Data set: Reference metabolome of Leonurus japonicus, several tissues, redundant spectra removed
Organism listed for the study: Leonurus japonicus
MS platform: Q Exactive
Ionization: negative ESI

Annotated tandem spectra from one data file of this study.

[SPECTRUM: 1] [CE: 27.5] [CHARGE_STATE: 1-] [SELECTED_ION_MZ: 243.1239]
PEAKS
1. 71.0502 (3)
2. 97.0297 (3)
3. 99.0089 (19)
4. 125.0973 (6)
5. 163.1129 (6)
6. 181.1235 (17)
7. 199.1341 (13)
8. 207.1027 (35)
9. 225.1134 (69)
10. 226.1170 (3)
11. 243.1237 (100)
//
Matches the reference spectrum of 4-Oxododecanedioic acid. Formula C12H20O5, ion [M-H]-, structure O=C(O)CCCCCCCC(=O)CCC(=O)O.
Peak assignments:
  243.1237 C12H19O5- precursor
  225.1134 C12H17O4-
  207.1027 C12H15O3-
  199.1341 C11H19O3-
  181.1235 C11H17O2-
  163.1129 C11H15O-
  125.0973 C8H13O-
  99.0089 C4H3O3- (piece *C(=O)CCC(=O)O)
  97.0297 C5H5O2-
  71.0502 C4H7O-

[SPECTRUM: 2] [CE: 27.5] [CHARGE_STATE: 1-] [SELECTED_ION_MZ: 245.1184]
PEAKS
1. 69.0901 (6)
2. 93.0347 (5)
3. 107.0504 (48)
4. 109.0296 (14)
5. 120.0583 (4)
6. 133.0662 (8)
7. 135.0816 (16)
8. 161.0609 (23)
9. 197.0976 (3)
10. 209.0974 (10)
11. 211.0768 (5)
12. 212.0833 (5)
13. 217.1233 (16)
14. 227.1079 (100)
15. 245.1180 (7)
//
The ion is C15H17O3-. (p = 1.00).
Peak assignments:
  245.1180 C15H17O3- precursor
  227.1079 C15H15O2-
  217.1233 C14H17O2-
  211.0768 C14H11O2-
  209.0974 C15H13O-
  161.0609 C10H9O2-
  135.0816 C9H11O-
  133.0662 C9H9O-
  109.0296 C6H5O2-
  107.0504 C7H7O-
  93.0347 C6H5O-

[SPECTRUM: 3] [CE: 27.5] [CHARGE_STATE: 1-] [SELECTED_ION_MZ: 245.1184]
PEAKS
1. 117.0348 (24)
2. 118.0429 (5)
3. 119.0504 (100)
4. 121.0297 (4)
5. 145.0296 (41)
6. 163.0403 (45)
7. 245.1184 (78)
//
The ion is C15H17O3-. (p = 1.00).
Peak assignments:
  245.1184 C15H17O3- precursor
  163.0403 C9H7O3-
  145.0296 C9H5O2-
  119.0504 C8H7O-
  117.0348 C8H5O-

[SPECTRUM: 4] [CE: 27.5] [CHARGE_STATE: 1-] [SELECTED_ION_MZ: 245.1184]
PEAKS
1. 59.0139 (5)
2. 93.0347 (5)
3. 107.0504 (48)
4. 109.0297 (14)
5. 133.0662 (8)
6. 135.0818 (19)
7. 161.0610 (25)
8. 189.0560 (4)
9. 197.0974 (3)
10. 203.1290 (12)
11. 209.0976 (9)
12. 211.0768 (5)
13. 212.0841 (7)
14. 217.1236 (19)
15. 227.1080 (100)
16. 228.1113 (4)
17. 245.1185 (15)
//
The ion is C15H17O3-. (p = 1.00).
Peak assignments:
  245.1185 C15H17O3- precursor
  227.1080 C15H15O2-
  217.1236 C14H17O2-
  211.0768 C14H11O2-
  209.0976 C15H13O-
  189.0560 C11H9O3-
  161.0610 C10H9O2-
  135.0818 C9H11O-
  133.0662 C9H9O-
  109.0297 C6H5O2-
  107.0504 C7H7O-
  93.0347 C6H5O-
  59.0139 C2H3O2-

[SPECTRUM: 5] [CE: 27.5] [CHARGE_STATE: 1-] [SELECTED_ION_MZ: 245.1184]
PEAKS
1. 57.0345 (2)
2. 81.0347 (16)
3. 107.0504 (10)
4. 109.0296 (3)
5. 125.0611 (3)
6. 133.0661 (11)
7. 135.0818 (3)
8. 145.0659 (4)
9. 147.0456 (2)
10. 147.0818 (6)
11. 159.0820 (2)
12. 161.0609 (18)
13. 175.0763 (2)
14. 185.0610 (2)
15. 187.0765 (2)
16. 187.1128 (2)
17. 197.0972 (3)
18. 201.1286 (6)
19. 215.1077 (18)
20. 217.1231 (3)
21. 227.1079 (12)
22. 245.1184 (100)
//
The ion is C15H17O3-. (p = 1.00).
Peak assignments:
  245.1184 C15H17O3- precursor
  227.1079 C15H15O2-
  217.1231 C14H17O2-
  215.1077 C14H15O2-
  201.1286 C14H17O-
  197.0972 C14H13O-
  187.1128 C13H15O-
  187.0765 C12H11O2-
  185.0610 C12H9O2-
  175.0763 C11H11O2-
  161.0609 C10H9O2-
  159.0820 C11H11O-
  147.0818 C10H11O-
  147.0456 C9H7O2-
  145.0659 C10H9O-
  135.0818 C9H11O-
  133.0661 C9H9O-
  125.0611 C7H9O2-
  109.0296 C6H5O2-
  107.0504 C7H7O-
  81.0347 C5H5O-
  57.0345 C3H5O-

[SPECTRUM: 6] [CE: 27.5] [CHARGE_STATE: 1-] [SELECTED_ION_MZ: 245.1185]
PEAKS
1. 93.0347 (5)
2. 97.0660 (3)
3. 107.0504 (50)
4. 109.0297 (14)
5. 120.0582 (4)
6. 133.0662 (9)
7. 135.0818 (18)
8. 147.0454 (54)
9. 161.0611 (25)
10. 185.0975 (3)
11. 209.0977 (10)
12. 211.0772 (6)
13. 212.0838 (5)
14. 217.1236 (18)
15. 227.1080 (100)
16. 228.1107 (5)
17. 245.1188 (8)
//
The ion is C15H17O3-. (p = 1.00).
Peak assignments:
  245.1188 C15H17O3- precursor
  227.1080 C15H15O2-
  217.1236 C14H17O2-
  211.0772 C14H11O2-
  209.0977 C15H13O-
  161.0611 C10H9O2-
  147.0454 C9H7O2-
  135.0818 C9H11O-
  133.0662 C9H9O-
  109.0297 C6H5O2-
  107.0504 C7H7O-
  93.0347 C6H5O-

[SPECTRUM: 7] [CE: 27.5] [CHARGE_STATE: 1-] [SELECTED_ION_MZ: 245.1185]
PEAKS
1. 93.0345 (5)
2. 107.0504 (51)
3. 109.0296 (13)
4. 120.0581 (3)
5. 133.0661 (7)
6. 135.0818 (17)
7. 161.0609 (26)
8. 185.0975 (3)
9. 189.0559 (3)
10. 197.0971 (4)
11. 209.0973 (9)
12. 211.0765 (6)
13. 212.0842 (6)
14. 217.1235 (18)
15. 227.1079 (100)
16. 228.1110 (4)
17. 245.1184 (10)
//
The ion is C15H17O3-. (p = 1.00).
Peak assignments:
  245.1184 C15H17O3- precursor
  227.1079 C15H15O2-
  217.1235 C14H17O2-
  211.0765 C14H11O2-
  209.0973 C15H13O-
  197.0971 C14H13O-
  161.0609 C10H9O2-
  135.0818 C9H11O-
  133.0661 C9H9O-
  109.0296 C6H5O2-
  107.0504 C7H7O-
  93.0345 C6H5O-

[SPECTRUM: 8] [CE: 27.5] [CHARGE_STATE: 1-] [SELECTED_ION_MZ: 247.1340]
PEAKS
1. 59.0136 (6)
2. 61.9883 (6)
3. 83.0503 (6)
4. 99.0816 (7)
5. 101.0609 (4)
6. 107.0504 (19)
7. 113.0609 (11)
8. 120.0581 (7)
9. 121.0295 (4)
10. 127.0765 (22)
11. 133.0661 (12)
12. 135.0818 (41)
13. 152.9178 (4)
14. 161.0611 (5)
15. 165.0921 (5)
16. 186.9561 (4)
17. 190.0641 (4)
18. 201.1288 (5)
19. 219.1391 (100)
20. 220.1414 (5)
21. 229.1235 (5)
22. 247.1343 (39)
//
The ion is C15H19O3-. (p = 1.00).
Peak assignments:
  247.1343 C15H19O3- precursor
  229.1235 C15H17O2-
  219.1391 C14H19O2-
  201.1288 C14H17O-
  165.0921 C10H13O2-
  161.0611 C10H9O2-
  135.0818 C9H11O-
  133.0661 C9H9O-
  127.0765 C7H11O2-
  121.0295 C7H5O2-
  113.0609 C6H9O2-
  107.0504 C7H7O-
  99.0816 C6H11O-
  83.0503 C5H7O-
  59.0136 C2H3O2-
